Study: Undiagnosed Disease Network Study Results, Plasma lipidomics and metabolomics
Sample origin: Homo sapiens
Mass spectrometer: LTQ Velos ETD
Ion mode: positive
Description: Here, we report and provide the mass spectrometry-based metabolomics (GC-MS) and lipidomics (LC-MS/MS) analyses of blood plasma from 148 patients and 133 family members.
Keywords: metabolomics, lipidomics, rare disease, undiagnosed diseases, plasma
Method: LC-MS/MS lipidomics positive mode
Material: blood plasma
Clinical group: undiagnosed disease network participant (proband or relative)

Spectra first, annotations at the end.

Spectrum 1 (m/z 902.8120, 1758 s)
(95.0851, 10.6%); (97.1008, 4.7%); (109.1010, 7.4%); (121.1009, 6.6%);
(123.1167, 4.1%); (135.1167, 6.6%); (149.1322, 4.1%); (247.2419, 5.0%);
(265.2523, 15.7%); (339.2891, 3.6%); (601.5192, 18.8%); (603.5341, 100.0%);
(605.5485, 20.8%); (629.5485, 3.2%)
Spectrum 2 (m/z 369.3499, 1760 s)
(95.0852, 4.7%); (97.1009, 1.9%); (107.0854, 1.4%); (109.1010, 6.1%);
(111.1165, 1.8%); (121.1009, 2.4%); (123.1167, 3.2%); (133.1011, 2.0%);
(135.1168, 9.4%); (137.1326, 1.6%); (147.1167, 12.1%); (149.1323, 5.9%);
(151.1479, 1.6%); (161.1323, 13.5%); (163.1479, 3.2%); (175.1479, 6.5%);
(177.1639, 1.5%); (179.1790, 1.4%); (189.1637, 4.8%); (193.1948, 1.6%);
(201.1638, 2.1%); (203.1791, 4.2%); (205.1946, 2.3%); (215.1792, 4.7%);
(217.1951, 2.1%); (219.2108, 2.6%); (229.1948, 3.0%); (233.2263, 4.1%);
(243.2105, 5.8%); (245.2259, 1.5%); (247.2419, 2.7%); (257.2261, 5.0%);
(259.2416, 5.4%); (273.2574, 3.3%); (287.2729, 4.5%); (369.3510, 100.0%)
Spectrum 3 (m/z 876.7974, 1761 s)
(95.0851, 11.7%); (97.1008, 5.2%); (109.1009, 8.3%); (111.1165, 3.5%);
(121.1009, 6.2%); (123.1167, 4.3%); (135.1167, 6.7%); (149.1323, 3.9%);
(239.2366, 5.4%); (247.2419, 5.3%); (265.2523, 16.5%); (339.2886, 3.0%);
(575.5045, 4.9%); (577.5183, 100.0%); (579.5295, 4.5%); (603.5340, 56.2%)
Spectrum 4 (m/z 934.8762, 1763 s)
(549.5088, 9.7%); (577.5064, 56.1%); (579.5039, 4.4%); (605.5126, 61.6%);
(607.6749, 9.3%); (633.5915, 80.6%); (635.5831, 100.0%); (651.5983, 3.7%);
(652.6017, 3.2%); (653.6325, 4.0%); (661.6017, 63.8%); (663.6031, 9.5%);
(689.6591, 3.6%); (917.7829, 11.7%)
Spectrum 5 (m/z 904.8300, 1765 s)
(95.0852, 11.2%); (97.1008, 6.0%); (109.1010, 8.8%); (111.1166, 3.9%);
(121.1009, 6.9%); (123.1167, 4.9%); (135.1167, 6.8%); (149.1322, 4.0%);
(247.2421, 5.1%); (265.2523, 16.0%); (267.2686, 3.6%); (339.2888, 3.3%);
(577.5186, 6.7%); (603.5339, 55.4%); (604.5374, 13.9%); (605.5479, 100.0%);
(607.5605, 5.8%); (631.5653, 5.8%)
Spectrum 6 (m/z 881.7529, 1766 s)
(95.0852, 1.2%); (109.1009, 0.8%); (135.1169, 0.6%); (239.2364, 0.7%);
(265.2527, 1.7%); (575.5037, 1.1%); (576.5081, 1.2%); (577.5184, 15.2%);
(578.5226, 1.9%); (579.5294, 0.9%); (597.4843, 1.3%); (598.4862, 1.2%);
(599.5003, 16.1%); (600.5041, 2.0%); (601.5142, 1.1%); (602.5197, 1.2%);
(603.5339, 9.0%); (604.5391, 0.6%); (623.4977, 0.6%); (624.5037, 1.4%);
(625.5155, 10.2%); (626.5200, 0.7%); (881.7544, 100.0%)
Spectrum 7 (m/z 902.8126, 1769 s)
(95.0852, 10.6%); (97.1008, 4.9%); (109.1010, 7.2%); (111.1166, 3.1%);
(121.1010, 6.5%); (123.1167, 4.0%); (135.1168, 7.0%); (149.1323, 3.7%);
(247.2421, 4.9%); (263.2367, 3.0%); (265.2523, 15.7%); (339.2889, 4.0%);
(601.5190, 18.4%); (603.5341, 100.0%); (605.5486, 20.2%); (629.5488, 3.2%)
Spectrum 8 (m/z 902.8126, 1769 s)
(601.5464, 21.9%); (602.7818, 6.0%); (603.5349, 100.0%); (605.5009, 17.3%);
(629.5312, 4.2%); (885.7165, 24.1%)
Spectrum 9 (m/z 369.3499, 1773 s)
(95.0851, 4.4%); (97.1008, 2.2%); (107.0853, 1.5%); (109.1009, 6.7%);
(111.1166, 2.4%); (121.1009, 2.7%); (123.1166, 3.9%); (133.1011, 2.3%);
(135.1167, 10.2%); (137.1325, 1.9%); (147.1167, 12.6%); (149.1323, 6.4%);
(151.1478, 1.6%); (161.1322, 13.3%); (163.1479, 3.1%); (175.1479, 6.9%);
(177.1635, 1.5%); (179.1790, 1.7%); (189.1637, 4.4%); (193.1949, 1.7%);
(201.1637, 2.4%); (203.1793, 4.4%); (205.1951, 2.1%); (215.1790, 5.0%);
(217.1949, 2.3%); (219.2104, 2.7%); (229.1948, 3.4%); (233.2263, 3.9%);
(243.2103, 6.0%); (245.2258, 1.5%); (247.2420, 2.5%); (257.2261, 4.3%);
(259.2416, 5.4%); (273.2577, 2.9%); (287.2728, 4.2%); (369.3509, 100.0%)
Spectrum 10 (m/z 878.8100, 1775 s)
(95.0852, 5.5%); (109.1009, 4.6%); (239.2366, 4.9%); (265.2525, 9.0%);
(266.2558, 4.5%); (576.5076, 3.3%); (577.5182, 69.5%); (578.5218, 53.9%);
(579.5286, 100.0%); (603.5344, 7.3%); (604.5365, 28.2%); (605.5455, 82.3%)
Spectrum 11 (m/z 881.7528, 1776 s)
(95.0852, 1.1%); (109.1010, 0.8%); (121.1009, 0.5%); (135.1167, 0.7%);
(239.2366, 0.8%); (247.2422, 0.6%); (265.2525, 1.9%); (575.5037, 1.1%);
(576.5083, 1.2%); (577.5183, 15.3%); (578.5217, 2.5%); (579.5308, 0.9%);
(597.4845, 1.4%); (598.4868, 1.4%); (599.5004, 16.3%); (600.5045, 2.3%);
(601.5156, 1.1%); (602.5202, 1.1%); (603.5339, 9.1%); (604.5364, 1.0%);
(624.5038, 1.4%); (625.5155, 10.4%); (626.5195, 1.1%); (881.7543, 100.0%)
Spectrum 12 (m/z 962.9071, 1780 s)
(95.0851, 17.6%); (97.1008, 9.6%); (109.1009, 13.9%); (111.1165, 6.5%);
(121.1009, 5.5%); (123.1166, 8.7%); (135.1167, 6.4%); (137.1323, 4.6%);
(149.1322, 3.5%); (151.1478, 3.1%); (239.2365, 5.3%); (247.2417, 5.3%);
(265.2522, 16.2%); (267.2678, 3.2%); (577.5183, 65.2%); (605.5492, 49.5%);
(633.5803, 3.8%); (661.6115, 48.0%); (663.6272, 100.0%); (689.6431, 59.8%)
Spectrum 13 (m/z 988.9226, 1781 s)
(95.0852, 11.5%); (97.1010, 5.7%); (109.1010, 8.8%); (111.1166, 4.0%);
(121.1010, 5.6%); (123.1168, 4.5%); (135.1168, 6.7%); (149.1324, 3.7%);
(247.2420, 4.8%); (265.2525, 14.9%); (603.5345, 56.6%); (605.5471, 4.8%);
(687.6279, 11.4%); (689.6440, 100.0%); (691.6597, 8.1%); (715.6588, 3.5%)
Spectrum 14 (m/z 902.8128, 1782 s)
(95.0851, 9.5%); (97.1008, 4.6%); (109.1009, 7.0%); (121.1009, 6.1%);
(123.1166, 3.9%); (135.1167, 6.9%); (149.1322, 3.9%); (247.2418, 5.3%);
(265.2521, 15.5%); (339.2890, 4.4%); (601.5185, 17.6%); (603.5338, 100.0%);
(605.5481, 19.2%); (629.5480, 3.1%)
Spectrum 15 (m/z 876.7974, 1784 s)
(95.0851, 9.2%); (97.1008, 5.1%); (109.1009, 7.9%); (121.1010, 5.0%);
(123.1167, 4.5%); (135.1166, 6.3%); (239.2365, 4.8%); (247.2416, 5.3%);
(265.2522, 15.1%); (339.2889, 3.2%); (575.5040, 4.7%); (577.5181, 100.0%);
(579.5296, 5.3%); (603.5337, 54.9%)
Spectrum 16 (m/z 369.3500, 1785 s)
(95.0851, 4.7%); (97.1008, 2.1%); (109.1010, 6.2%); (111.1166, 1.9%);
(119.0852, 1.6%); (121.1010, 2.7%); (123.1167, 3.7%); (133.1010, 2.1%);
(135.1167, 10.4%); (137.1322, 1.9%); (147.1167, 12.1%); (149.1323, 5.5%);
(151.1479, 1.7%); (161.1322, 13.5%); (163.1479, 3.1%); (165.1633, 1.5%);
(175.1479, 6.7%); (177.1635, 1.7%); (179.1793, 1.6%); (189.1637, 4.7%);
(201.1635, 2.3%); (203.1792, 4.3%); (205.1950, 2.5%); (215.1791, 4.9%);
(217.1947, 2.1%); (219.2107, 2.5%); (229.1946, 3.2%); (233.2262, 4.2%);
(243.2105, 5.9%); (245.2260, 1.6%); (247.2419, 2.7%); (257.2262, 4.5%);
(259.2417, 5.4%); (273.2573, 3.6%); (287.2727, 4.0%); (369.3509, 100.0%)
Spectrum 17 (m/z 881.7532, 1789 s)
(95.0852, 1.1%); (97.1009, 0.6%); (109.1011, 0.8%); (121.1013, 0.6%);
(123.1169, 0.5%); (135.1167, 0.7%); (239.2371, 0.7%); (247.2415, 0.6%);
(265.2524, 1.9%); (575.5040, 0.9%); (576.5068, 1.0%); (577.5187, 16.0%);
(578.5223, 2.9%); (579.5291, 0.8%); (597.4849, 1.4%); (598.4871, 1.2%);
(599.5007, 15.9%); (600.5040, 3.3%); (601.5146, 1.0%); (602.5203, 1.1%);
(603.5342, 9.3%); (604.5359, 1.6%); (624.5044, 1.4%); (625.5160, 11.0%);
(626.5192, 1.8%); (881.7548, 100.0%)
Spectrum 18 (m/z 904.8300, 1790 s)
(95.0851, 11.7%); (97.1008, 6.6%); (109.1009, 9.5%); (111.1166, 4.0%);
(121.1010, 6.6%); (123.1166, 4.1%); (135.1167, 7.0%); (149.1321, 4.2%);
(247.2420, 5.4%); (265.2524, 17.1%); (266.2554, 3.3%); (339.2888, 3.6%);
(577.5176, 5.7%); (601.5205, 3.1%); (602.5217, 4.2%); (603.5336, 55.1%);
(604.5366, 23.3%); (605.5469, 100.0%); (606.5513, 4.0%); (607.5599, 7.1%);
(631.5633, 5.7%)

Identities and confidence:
1 (902.8120): [M+NH4]+ of TG 54:3, C57H104O6 (rule-based lipid annotation). Only the total of carbons and double bonds is known.
Peaks:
  95.0851 C7H11+
  97.1008 C7H13+
  109.1010 C8H13+
  121.1009 C9H13+
  123.1167 C9H15+
  135.1167 C10H15+
  149.1322 C11H17+
  247.2419 C18H31+
  265.2523 C18H33O+
  601.5192 C39H69O4+
  603.5341 C39H71O4+
  605.5485 C39H73O4+
2 (369.3499): The ion is C27H45+.
Peaks:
  95.0852 C7H11+
  97.1009 C7H13+
  107.0854 C8H11+
  109.1010 C8H13+
  111.1165 C8H15+
  121.1009 C9H13+
  123.1167 C9H15+
  133.1011 C10H13+
  135.1168 C10H15+
  137.1326 C10H17+
  147.1167 C11H15+
  149.1323 C11H17+
  151.1479 C11H19+
  161.1323 C12H17+
  163.1479 C12H19+
  175.1479 C13H19+
  177.1639 C13H21+
  179.1790 C13H23+
  189.1637 C14H21+
  193.1948 C14H25+
  201.1638 C15H21+
  203.1791 C15H23+
  205.1946 C15H25+
  215.1792 C16H23+
  217.1951 C16H25+
  219.2108 C16H27+
  229.1948 C17H25+
  233.2263 C17H29+
  243.2105 C18H27+
  245.2259 C18H29+
  247.2419 C18H31+
  257.2261 C19H29+
  259.2416 C19H31+
  273.2574 C20H33+
  287.2729 C21H35+
  369.3510 C27H45+ precursor
3 (876.7974): triacylglycerol; TG 52:2; C55H102O6; [M+NH4]+. Sum composition; the individual chains are not resolved.
Peaks:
  95.0851 C7H11+
  97.1008 C7H13+
  109.1009 C8H13+
  121.1009 C9H13+
  123.1167 C9H15+
  135.1167 C10H15+
  239.2366 C16H31O+
  247.2419 C18H31+
  265.2523 C18H33O+
  575.5045 C37H67O4+
  577.5183 C37H69O4+
  603.5340 C39H71O4+
4 (934.8762): The ion is C59H116NO6+.
Peaks:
  577.5064 C36H67NO4+•
  607.6749 C42H87O+
  661.6017 C42H79NO4+•
5 (904.8300): Lipid: TG 54:2 (C57H106O6, [M+NH4]+). Sum composition; the individual chains are not resolved.
Peaks:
  95.0852 C7H11+
  97.1008 C7H13+
  109.1010 C8H13+
  121.1009 C9H13+
  123.1167 C9H15+
  135.1167 C10H15+
  149.1322 C11H17+
  247.2421 C18H31+
  265.2523 C18H33O+
  577.5186 C37H69O4+
  603.5339 C39H71O4+
  605.5479 C39H73O4+
  631.5653 C41H75O4+
6 (881.7529): Ion C55H102NaO6+, likely [M+Na]+ of C55H102O6; structure open. (p = 0.96).
Peaks:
  95.0852 C7H11+
  109.1009 C8H13+
  239.2364 C16H31O+
  265.2527 C18H33O+
  575.5037 C37H67O4+
  579.5294 C35H72NaO4+
  597.4843 C37H66NaO4+
  601.5142 C37H70NaO4+
  625.5155 C39H70NaO4+
  881.7544 C55H102NaO6+ precursor
7 (902.8126): triacylglycerol; TG 54:3; C57H104O6; [M+NH4]+.
Peaks:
  95.0852 C7H11+
  97.1008 C7H13+
  109.1010 C8H13+
  121.1010 C9H13+
  123.1167 C9H15+
  135.1168 C10H15+
  247.2421 C18H31+
  265.2523 C18H33O+
  601.5190 C39H69O4+
  603.5341 C39H71O4+
  605.5486 C39H73O4+
8 (902.8126): Level 3: TG 54:3 | C57H104O6 | [M+NH4]+. Sum composition; the individual chains are not resolved.
Peaks:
  603.5349 C39H71O4+
  605.5009 C37H67NO5+•
9 (369.3499): The ion is C27H45+. Likely class: Steroids and steroid derivatives. (p = 1.00).
Peaks:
  95.0851 C7H11+
  97.1008 C7H13+
  107.0853 C8H11+
  109.1009 C8H13+
  111.1166 C8H15+
  121.1009 C9H13+
  123.1166 C9H15+
  133.1011 C10H13+
  135.1167 C10H15+
  137.1325 C10H17+
  147.1167 C11H15+
  149.1323 C11H17+
  151.1478 C11H19+
  161.1322 C12H17+
  163.1479 C12H19+
  175.1479 C13H19+
  177.1635 C13H21+
  179.1790 C13H23+
  189.1637 C14H21+
  193.1949 C14H25+
  201.1637 C15H21+
  203.1793 C15H23+
  205.1951 C15H25+
  215.1790 C16H23+
  217.1949 C16H25+
  219.2104 C16H27+
  229.1948 C17H25+
  233.2263 C17H29+
  243.2103 C18H27+
  245.2258 C18H29+
  247.2420 C18H31+
  257.2261 C19H29+
  259.2416 C19H31+
  273.2577 C20H33+
  287.2728 C21H35+
  369.3509 C27H45+ precursor
10 (878.8100): triacylglycerol; TG 52:1; C55H104O6; [M+NH4]+.
Peaks:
  95.0852 C7H11+
  109.1009 C8H13+
  239.2366 C16H31O+
  265.2525 C18H33O+
  577.5182 C37H69O4+
11 (881.7528): Ion C55H102NaO6+, likely [M+Na]+ of C55H102O6; structure open. Likely class: Glycerolipids.
Peaks:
  95.0852 C7H11+
  109.1010 C8H13+
  135.1167 C10H15+
  239.2366 C16H31O+
  265.2525 C18H33O+
  575.5037 C37H67O4+
  597.4845 C37H66NaO4+
  625.5155 C39H70NaO4+
  881.7543 C55H102NaO6+ precursor
12 (962.9071): Lipid: TG 58:1 (C61H116O6, [M+NH4]+). Only the total of carbons and double bonds is known.
Peaks:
  95.0851 C7H11+
  97.1008 C7H13+
  109.1009 C8H13+
  111.1165 C8H15+
  121.1009 C9H13+
  123.1166 C9H15+
  135.1167 C10H15+
  137.1323 C10H17+
  239.2365 C16H31O+
  247.2417 C18H31+
  265.2522 C18H33O+
  577.5183 C37H69O4+
  605.5492 C39H73O4+
  661.6115 C43H81O4+
  663.6272 C43H83O4+
  689.6431 C45H85O4+
13 (988.9226): [M+NH4]+ of TG 60:2, C63H118O6 (rule-based lipid annotation). Sum composition; the individual chains are not resolved.
Peaks:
  95.0852 C7H11+
  97.1010 C7H13+
  109.1010 C8H13+
  111.1166 C8H15+
  121.1010 C9H13+
  123.1168 C9H15+
  135.1168 C10H15+
  247.2420 C18H31+
  265.2525 C18H33O+
  603.5345 C39H71O4+
  605.5471 C39H73O4+
  687.6279 C45H83O4+
  689.6440 C45H85O4+
  691.6597 C45H87O4+
14 (902.8128): Lipid: TG 54:3 (C57H104O6, [M+NH4]+).
Peaks:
  95.0851 C7H11+
  97.1008 C7H13+
  109.1009 C8H13+
  121.1009 C9H13+
  135.1167 C10H15+
  247.2418 C18H31+
  265.2521 C18H33O+
  339.2890 C21H39O3+
  601.5185 C39H69O4+
  603.5338 C39H71O4+
  605.5481 C39H73O4+
15 (876.7974): triacylglycerol; TG 52:2; C55H102O6; [M+NH4]+. Sum composition; the individual chains are not resolved.
Peaks:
  95.0851 C7H11+
  97.1008 C7H13+
  109.1009 C8H13+
  121.1010 C9H13+
  123.1167 C9H15+
  135.1166 C10H15+
  239.2365 C16H31O+
  247.2416 C18H31+
  265.2522 C18H33O+
  575.5040 C37H67O4+
  577.5181 C37H69O4+
  603.5337 C39H71O4+
16 (369.3500): The ion is C27H45+. Likely class: Steroids and steroid derivatives.
Peaks:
  95.0851 C7H11+
  97.1008 C7H13+
  109.1010 C8H13+
  111.1166 C8H15+
  119.0852 C9H11+
  121.1010 C9H13+
  123.1167 C9H15+
  133.1010 C10H13+
  135.1167 C10H15+
  137.1322 C10H17+
  147.1167 C11H15+
  149.1323 C11H17+
  151.1479 C11H19+
  161.1322 C12H17+
  163.1479 C12H19+
  165.1633 C12H21+
  175.1479 C13H19+
  177.1635 C13H21+
  179.1793 C13H23+
  189.1637 C14H21+
  201.1635 C15H21+
  203.1792 C15H23+
  205.1950 C15H25+
  215.1791 C16H23+
  217.1947 C16H25+
  219.2107 C16H27+
  229.1946 C17H25+
  233.2262 C17H29+
  243.2105 C18H27+
  245.2260 C18H29+
  247.2419 C18H31+
  257.2262 C19H29+
  259.2417 C19H31+
  273.2573 C20H33+
  287.2727 C21H35+
  369.3509 C27H45+ precursor
17 (881.7532): Ion C55H102NaO6+, likely [M+Na]+ of C55H102O6; structure open. (p = 0.96).
Peaks:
  95.0852 C7H11+
  109.1011 C8H13+
  135.1167 C10H15+
  239.2371 C16H31O+
  265.2524 C18H33O+
  575.5040 C37H67O4+
  579.5291 C35H72NaO4+
  597.4849 C37H66NaO4+
  625.5160 C39H70NaO4+
  881.7548 C55H102NaO6+ precursor
18 (904.8300): [M+NH4]+ of TG 54:2, C57H106O6 (rule-based lipid annotation). Only the total of carbons and double bonds is known.
Peaks:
  95.0851 C7H11+
  97.1008 C7H13+
  109.1009 C8H13+
  111.1166 C8H15+
  121.1010 C9H13+
  123.1166 C9H15+
  135.1167 C10H15+
  149.1321 C11H17+
  247.2420 C18H31+
  265.2524 C18H33O+
  577.5176 C37H69O4+
  603.5336 C39H71O4+
  605.5469 C39H73O4+
  631.5633 C41H75O4+
